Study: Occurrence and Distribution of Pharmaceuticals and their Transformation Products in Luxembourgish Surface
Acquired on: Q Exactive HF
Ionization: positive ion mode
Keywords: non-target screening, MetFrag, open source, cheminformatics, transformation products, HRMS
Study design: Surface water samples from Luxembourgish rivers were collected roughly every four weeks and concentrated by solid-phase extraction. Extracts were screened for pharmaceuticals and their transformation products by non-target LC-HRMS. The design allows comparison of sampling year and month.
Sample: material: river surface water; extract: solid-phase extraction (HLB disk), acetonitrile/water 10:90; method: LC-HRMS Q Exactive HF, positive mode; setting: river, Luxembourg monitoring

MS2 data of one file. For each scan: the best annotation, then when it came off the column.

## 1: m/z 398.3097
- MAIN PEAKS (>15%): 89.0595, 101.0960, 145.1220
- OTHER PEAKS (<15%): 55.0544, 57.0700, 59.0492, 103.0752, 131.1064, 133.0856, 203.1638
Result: C19H44NO7+; most likely C19H40O7 as [M+NH4]+. No structure assigned. Class: Organooxygen compounds. Observed at 17.37 min.
Annotated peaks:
203.1638 C11H23O3+
145.1220 C8H17O2+
133.0856 C6H13O3+
131.1064 C7H15O2+
103.0752 C5H11O2+
101.0960 C6H13O+
89.0595 C4H9O2+
59.0492 C3H7O+
57.0700 C4H9+
55.0544 C4H7+

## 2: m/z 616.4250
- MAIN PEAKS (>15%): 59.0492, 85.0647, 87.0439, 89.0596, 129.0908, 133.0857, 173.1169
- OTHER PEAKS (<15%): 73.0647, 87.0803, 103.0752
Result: C29H62NO12+; most likely C29H58O12 as [M+NH4]+. No structure assigned. Observed at 16.79 min.
Annotated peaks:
173.1169 C9H17O3+
133.0857 C6H13O3+
129.0908 C7H13O2+
103.0752 C5H11O2+
89.0596 C4H9O2+
87.0803 C5H11O+
87.0439 C4H7O2+
85.0647 C5H9O+
73.0647 C4H9O+
59.0492 C3H7O+
Chance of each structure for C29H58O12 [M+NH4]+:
C=CCOCCOCCOCCOCCOCCOCCOCCOCCOCCOCCOCCOCCCC: 0.12
not listed: 0.88

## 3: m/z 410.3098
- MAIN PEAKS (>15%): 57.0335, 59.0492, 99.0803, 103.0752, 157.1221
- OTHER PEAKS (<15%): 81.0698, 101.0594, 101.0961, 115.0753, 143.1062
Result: C20H44NO7+; most likely C20H40O7 as [M+NH4]+. No structure assigned. Class: Organooxygen compounds. Observed at 17.62 min.
Annotated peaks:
157.1221 C9H17O2+
143.1062 C8H15O2+
115.0753 C6H11O2+
103.0752 C5H11O2+
101.0961 C6H13O+
101.0594 C5H9O2+
99.0803 C6H11O+
81.0698 C6H9+
59.0492 C3H7O+
57.0335 C3H5O+
Chance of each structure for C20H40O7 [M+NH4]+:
C=COC(C)COC(C)COC(C)COC(C)COC(C)COC(C)CO: 0.05
C=COCC(C)OCC(C)OCC(C)OCC(C)OCC(C)OCC(C)O: 0.04
C=CCOCC(C)OCC(C)OCC(C)OCC(C)OCC(C)OCCO (in silico): 0.03
not listed: 0.88

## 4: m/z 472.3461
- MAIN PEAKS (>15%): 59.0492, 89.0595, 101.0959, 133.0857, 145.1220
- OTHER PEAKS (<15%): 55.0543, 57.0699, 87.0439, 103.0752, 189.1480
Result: C22H50NO9+; most likely C22H46O9 as [M+NH4]+. No structure assigned. Observed at 16.85 min.
Annotated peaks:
189.1480 C10H21O3+
145.1220 C8H17O2+
133.0857 C6H13O3+
103.0752 C5H11O2+
101.0959 C6H13O+
89.0595 C4H9O2+
87.0439 C4H7O2+
59.0492 C3H7O+
57.0699 C4H9+
55.0543 C4H7+

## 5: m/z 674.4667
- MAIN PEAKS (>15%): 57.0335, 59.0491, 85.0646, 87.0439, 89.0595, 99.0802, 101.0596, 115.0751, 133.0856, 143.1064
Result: C32H68NO13+; most likely C32H64O13 as [M+NH4]+. No structure assigned. Observed at 17.56 min.
Annotated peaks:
143.1064 C8H15O2+
133.0856 C6H13O3+
115.0751 C6H11O2+
101.0596 C5H9O2+
99.0802 C6H11O+
89.0595 C4H9O2+
87.0439 C4H7O2+
85.0646 C5H9O+
59.0491 C3H7O+
57.0335 C3H5O+

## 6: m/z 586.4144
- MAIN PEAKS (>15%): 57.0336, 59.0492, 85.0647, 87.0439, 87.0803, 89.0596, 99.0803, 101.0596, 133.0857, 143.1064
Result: C28H60NO11+; most likely C28H56O11 as [M+NH4]+. No structure assigned. Observed at 17.47 min.
Annotated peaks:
143.1064 C8H15O2+
133.0857 C6H13O3+
101.0596 C5H9O2+
99.0803 C6H11O+
89.0596 C4H9O2+
87.0803 C5H11O+
87.0439 C4H7O2+
85.0647 C5H9O+
59.0492 C3H7O+
57.0336 C3H5O+

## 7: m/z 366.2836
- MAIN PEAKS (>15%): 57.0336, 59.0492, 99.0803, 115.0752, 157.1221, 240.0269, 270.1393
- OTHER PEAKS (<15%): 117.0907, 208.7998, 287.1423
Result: C18H40NO6+; most likely C18H36O6 as [M+NH4]+. No structure assigned. Observed at 17.54 min.
Annotated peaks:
157.1221 C9H17O2+
117.0907 C6H13O2+
115.0752 C6H11O2+
99.0803 C6H11O+
59.0492 C3H7O+
57.0336 C3H5O+
Chance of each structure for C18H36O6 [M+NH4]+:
C=CCOCC(C)OCC(C)OCC(C)OCC(C)OCC(C)O: 0.38
C=CCOC(C)COC(C)COC(C)COC(C)COC(C)CO: 0.17
CC1COC(C)COC(C)COC(C)COC(C)COC(C)CO1: 0.16
not listed: 0.29

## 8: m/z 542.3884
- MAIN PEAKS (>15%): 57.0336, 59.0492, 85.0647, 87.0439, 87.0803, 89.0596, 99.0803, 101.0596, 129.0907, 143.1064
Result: C26H56NO10+; most likely C26H52O10 as [M+NH4]+. No structure assigned. Observed at 17.46 min.
Annotated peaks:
143.1064 C8H15O2+
129.0907 C7H13O2+
101.0596 C5H9O2+
99.0803 C6H11O+
89.0596 C4H9O2+
87.0803 C5H11O+
87.0439 C4H7O2+
85.0647 C5H9O+
59.0492 C3H7O+
57.0336 C3H5O+

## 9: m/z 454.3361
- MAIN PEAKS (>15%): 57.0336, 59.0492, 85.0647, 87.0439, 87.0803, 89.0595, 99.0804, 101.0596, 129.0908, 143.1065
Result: C22H48NO8+; most likely C22H44O8 as [M+NH4]+. No structure assigned. Class: Organooxygen compounds. Observed at 17.35 min.
Annotated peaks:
143.1065 C8H15O2+
129.0908 C7H13O2+
101.0596 C5H9O2+
99.0804 C6H11O+
89.0595 C4H9O2+
87.0803 C5H11O+
87.0439 C4H7O2+
85.0647 C5H9O+
59.0492 C3H7O+
57.0336 C3H5O+

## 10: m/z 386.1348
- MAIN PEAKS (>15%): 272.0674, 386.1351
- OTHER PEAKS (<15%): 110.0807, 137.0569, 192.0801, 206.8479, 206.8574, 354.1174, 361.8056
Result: C22H21NNaO4+; most likely C22H21NO4 as [M+Na]+. No structure assigned. Class: Benzene and substituted derivatives. This ion alone may not settle the call. Observed at 17.89 min.
Annotated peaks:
386.1351 precursor
272.0674 C16H11NNaO2+
192.0801 C14H10N+
137.0569 C6H10NaO2+

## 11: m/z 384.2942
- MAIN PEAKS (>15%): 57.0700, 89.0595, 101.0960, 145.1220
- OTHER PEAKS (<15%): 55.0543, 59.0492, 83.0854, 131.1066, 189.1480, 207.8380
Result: C18H42NO7+; most likely C18H38O7 as [M+NH4]+. No structure assigned. Class: Organooxygen compounds. Observed at 16.72 min.
Annotated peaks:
189.1480 C10H21O3+
145.1220 C8H17O2+
131.1066 C7H15O2+
101.0960 C6H13O+
89.0595 C4H9O2+
83.0854 C6H11+
59.0492 C3H7O+
57.0700 C4H9+
55.0543 C4H7+

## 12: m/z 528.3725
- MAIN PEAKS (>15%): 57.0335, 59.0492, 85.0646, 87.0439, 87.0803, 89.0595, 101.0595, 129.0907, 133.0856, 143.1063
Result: C25H54NO10+; most likely C25H50O10 as [M+NH4]+. No structure assigned. Class: Organooxygen compounds. Observed at 16.90 min.
Annotated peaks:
143.1063 C8H15O2+
133.0856 C6H13O3+
129.0907 C7H13O2+
101.0595 C5H9O2+
89.0595 C4H9O2+
87.0803 C5H11O+
87.0439 C4H7O2+
85.0646 C5H9O+
59.0492 C3H7O+
57.0335 C3H5O+
Chance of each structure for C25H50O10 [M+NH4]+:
C=CCOCCOCCOCCOCCOCCOCCOCCOCCOCCOCCCC: 0.21
not listed: 0.79

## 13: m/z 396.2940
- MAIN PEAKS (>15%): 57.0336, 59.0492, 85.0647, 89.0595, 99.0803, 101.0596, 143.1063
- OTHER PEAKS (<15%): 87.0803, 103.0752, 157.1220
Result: C19H42NO7+; most likely C19H38O7 as [M+NH4]+. No structure assigned. Observed at 16.88 min.
Annotated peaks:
157.1220 C9H17O2+
143.1063 C8H15O2+
103.0752 C5H11O2+
101.0596 C5H9O2+
99.0803 C6H11O+
89.0595 C4H9O2+
87.0803 C5H11O+
85.0647 C5H9O+
59.0492 C3H7O+
57.0336 C3H5O+

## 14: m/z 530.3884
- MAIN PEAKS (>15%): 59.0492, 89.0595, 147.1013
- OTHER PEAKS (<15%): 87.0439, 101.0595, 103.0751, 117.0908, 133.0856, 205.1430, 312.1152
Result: C25H56NO10+; most likely C25H52O10 as [M+NH4]+. No structure assigned. Observed at 17.09 min.
Annotated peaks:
205.1430 C10H21O4+
147.1013 C7H15O3+
133.0856 C6H13O3+
117.0908 C6H13O2+
103.0751 C5H11O2+
89.0595 C4H9O2+
87.0439 C4H7O2+
59.0492 C3H7O+
Chance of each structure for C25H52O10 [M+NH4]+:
CC(CO)OCC(C)OCC(C)OCC(C)OCC(C)OCC(C)OCC(C)OCCOCCO (in silico): 0.08
COCC(O)COC(C)COC(C)COC(C)COC(C)COC(C)COC(C)COC(C)CO: 0.03
not listed: 0.89

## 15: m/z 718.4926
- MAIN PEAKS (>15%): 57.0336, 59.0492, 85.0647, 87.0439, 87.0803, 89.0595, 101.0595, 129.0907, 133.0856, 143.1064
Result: C34H72NO14+; most likely C34H68O14 as [M+NH4]+. No structure assigned. Observed at 17.32 min.
Annotated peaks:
143.1064 C8H15O2+
133.0856 C6H13O3+
129.0907 C7H13O2+
101.0595 C5H9O2+
89.0595 C4H9O2+
87.0803 C5H11O+
87.0439 C4H7O2+
85.0647 C5H9O+
59.0492 C3H7O+
57.0336 C3H5O+

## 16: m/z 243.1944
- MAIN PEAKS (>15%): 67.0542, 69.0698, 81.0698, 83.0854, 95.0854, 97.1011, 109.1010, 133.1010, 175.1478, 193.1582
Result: Tentative composition C14H27O3+. Observed at 17.01 min.
Annotated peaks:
193.1582 C13H21O+ (loss of CH6O2)
175.1478 C13H19+ (loss of CH8O3)
133.1010 C10H13+
109.1010 C8H13+
97.1011 C7H13+
95.0854 C7H11+
83.0854 C6H11+
81.0698 C6H9+
69.0698 C5H9+
67.0542 C5H7+

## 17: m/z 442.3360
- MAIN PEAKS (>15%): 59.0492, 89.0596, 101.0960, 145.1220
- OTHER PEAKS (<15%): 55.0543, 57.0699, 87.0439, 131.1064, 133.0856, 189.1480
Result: C21H48NO8+; most likely C21H44O8 as [M+NH4]+. No structure assigned. Class: Organooxygen compounds. Observed at 17.35 min.
Annotated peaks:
189.1480 C10H21O3+
145.1220 C8H17O2+
133.0856 C6H13O3+
131.1064 C7H15O2+
101.0960 C6H13O+
89.0596 C4H9O2+
87.0439 C4H7O2+
59.0492 C3H7O+
57.0699 C4H9+
55.0543 C4H7+
Chance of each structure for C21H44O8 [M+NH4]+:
CCCCOCCOCCOCCOCCOCCOCCOCCOCCC (in silico): 0.07
CCCCOCCOCCOCCOCCOCCOCCOCCOC(C)C: 0.05
not listed: 0.88

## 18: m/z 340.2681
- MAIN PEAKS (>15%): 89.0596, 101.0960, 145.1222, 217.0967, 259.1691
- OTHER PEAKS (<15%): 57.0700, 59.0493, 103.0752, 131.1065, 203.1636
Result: C16H38NO6+; most likely C16H34O6 as [M+NH4]+. No structure assigned. Class: Organooxygen compounds. Observed at 16.71 min.
Annotated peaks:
145.1222 C8H17O2+
131.1065 C7H15O2+
103.0752 C5H11O2+
101.0960 C6H13O+
89.0596 C4H9O2+
59.0493 C3H7O+
57.0700 C4H9+

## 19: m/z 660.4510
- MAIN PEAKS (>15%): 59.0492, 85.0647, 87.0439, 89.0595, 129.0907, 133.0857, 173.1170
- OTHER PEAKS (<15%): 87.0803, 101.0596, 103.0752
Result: C31H66NO13+; most likely C31H62O13 as [M+NH4]+. No structure assigned. Observed at 16.84 min.
Annotated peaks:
173.1170 C9H17O3+
133.0857 C6H13O3+
129.0907 C7H13O2+
103.0752 C5H11O2+
101.0596 C5H9O2+
89.0595 C4H9O2+
87.0803 C5H11O+
87.0439 C4H7O2+
85.0647 C5H9O+
59.0492 C3H7O+
Chance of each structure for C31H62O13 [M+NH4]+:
C=CCOCCOCCOCCOCCOCCOCCOCCOCCOCCOCCOCCOCCOCCCC: 0.26
not listed: 0.74

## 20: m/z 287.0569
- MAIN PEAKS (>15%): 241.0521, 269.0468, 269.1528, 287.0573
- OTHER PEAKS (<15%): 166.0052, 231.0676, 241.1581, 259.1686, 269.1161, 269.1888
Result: Composition C15H12ClN2O2+; not identified further. Observed at 16.66 min.
Annotated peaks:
287.0573 precursor
269.0468 C15H10ClN2O+ (loss of H2O)
241.0521 C14H10ClN2+ (loss of CH2O2)
231.0676 C13H12ClN2+ (loss of C2O2)
